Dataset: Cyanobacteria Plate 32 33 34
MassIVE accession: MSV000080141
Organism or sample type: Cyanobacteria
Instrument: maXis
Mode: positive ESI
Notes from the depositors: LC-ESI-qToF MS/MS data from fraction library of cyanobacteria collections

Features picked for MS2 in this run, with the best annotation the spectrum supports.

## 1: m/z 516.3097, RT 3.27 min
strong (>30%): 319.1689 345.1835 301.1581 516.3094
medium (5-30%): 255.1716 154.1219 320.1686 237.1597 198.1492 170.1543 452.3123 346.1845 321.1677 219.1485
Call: Likely formula C25H45N3O6S ([M+H]+, ion C25H46N3O6S+). Class: Carboxylic acids and derivatives.
Annotated peaks: 154.1219: C9H16NO+; 170.1543: C10H20NO+; 198.1492: C11H20NO2+; 219.1485: C13H19N2O+; 237.1597: C13H21N2O2+; 255.1716: C13H23N2O3+; 301.1581: C14H25N2O3S+; 319.1689: C14H27N2O4S+; 321.1677: C18H25O5+; 345.1835: C16H29N2O4S+; 516.3094: C25H46N3O6S+ (precursor)
Possible structures for C25H45N3O6S [M+H]+ (probability): Carmaphycin A, CCCCCC(=O)NC(C(=O)NC(CC[S+](C)[O-])C(=O)NC(CC(C)C)C(=O)C1(C)CO1)C(C)C 24%; something else 76%

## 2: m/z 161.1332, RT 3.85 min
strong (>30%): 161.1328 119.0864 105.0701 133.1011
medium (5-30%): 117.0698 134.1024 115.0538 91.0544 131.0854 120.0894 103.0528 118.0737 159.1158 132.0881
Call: Composition C12H17+; not identified further.
Annotated peaks: 91.0544: C7H7+ loss of C5H10; 105.0701: C8H9+ loss of C4H8; 117.0698: C9H9+ loss of C3H8; 119.0864: C9H11+ loss of C3H6; 131.0854: C10H11+ loss of C2H6; 133.1011: C10H13+ loss of C2H4; 161.1328: C12H17+ (precursor)
Possible structures for C12H18O [M+H-H2O]+ (probability): 1-ethenyl-2-methyl-5-prop-1-en-2-ylcyclohex-2-en-1-ol, C=CC1(O)CC(C(=C)C)CC=C1C 12%; CC1(C)C2CC=C(C3(O)CC3)C1C2 7%; 3-(6,6-dimethyl-2-bicyclo[3.1.1]hept-2-enyl)prop-2-en-1-ol, CC1(C)C2CC=C(C=CCO)C1C2 4%; 4,7-dimethyl-2,3,4,4a,5,6-hexahydronaphthalen-2-ol, CC1=CC2=CC(O)CC(C)C2CC1 3%; something else 74%

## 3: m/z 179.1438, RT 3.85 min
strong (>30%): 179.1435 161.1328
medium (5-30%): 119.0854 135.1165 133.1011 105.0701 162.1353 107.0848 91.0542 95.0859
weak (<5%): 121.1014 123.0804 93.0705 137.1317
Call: Composition C12H19O+; not identified further.
Annotated peaks: 91.0542: C7H7+ loss of C5H12O; 93.0705: C7H9+ loss of C5H10O; 95.0859: C7H11+ loss of C5H8O; 105.0701: C8H9+ loss of C4H10O; 107.0848: C8H11+ loss of C4H8O; 119.0854: C9H11+ loss of C3H8O; 121.1014: C9H13+ loss of C3H6O; 123.0804: C8H11O+ loss of C4H8; 133.1011: C10H13+ loss of C2H6O; 135.1165: C10H15+ loss of C2H4O; 137.1317: C10H17+ loss of C2H2O; 161.1328: C12H17+ loss of H2O; 179.1435: C12H19O+ (precursor)

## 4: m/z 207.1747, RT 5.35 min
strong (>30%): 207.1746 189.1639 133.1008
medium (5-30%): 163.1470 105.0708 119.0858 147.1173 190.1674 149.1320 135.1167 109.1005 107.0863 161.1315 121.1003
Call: Composition C14H23O+; not identified further.
Annotated peaks: 105.0708: C8H9+; 107.0863: C8H11+; 109.1005: C8H13+ loss of C6H10O; 119.0858: C9H11+ loss of C5H12O; 121.1003: C9H13+ loss of C5H10O; 133.1008: C10H13+ loss of C4H10O; 135.1167: C10H15+ loss of C4H8O; 147.1173: C11H15+ loss of C3H8O; 149.1320: C11H17+ loss of C3H6O; 161.1315: C12H17+ loss of C2H6O; 163.1470: C12H19+ loss of C2H4O; 189.1639: C14H21+ loss of H2O; 207.1746: C14H23O+ (precursor)

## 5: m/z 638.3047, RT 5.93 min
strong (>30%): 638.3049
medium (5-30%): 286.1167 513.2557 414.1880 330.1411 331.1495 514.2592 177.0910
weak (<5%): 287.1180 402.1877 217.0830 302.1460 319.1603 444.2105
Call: No annotation.

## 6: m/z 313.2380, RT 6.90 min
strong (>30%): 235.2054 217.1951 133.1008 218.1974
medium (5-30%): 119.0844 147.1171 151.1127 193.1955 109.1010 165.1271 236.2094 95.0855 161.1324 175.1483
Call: Level 3: related to *OC(CCC)CC(=O)O with * = one 14:1 acyl chain, with -C2H4 (-28.0313 Da). So [M+H]+ of C18H32O4. The formula is firmer than the structure.
Annotated peaks: 119.0844: C9H11+; 133.1008: C10H13+; 147.1171: C11H15+; 151.1127: C10H15O+; 161.1324: C12H17+; 165.1271: C11H17O+; 193.1955: C14H25+; 217.1951: C16H25+ loss of C2H8O4; 235.2054: C16H27O+ loss of C2H6O3

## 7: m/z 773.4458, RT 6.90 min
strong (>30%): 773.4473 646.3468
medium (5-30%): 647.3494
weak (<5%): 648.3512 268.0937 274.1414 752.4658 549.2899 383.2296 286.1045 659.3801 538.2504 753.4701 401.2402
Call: Likely formula C42H62N4O8 ([M+Na]+, ion C42H62N4NaO8+). Class: Peptidomimetics.
Possible structures for C42H62N4O8 [M+Na]+ (probability): C#CCCCC1OC(=O)C(C(C)CC)N(C)C(=O)C2CCCN2C(=O)C(Cc2ccccc2)OC(=O)C(C(C)CC)N(C)C(=O)C(C(C)C)NC(=O)C1C (in silico) 22%; something else 78%

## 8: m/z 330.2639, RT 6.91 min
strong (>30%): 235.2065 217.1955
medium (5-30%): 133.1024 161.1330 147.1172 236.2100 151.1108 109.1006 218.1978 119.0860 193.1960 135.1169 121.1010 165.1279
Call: Likely formula C18H32O4 ([M+NH4]+, ion C18H36NO4+).
Annotated peaks: 109.1006: C8H13+; 119.0860: C9H11+; 121.1010: C9H13+; 135.1169: C10H15+; 147.1172: C11H15+; 151.1108: C10H15O+; 161.1330: C12H17+; 165.1279: C11H17O+; 193.1960: C14H25+; 217.1955: C16H25+; 235.2065: C16H27O+ loss of C2H9NO3

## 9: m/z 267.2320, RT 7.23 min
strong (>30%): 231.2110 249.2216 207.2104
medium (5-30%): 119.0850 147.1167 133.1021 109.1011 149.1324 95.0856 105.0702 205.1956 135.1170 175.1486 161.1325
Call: Composition C17H31O2+; not identified further.
Annotated peaks: 95.0856: C7H11+; 105.0702: C8H9+; 109.1011: C8H13+; 119.0850: C9H11+; 133.1021: C10H13+; 135.1170: C10H15+; 149.1324: C11H17+; 205.1956: C15H25+ loss of C2H6O2; 207.2104: C15H27+ loss of C2H4O2; 231.2110: C17H27+ loss of 2 H2O; 249.2216: C17H29O+ loss of H2O
Possible structures for C17H30O2 [M+H]+ (probability): 5-[(E)-tridec-4-enyl]oxolan-2-one, CCCCCCCCC=CCCCC1CCC(=O)O1 29%; something else 71%

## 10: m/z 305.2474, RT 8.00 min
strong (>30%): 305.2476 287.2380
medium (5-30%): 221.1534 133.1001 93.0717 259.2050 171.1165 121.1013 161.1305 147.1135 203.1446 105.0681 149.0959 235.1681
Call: Composition C20H33O2+; not identified further.
Annotated peaks: 121.1013: C9H13+; 133.1001: C10H13+; 149.0959: C10H13O+; 221.1534: C14H21O2+ loss of C6H12; 235.1681: C15H23O2+ loss of C5H10; 259.2050: C18H27O+ loss of C2H6O; 287.2380: C20H31O+ loss of H2O; 305.2476: C20H33O2+ (precursor)

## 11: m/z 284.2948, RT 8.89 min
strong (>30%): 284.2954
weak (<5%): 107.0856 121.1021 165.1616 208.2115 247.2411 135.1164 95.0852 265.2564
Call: Composition C18H38NO+; not identified further.
Annotated peaks: 95.0852: C7H11+; 107.0856: C8H11+; 121.1021: C9H13+; 135.1164: C10H15+; 284.2954: C18H38NO+ (precursor)

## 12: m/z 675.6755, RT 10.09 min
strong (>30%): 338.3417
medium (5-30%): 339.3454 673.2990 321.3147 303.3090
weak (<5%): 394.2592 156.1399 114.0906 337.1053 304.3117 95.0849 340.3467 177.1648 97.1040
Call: Composition C44H87N2O2+; not identified further. Class: Fatty Acyls.
Annotated peaks: 114.0906: C6H12NO+; 321.3147: C22H41O+; 338.3417: C22H44NO+
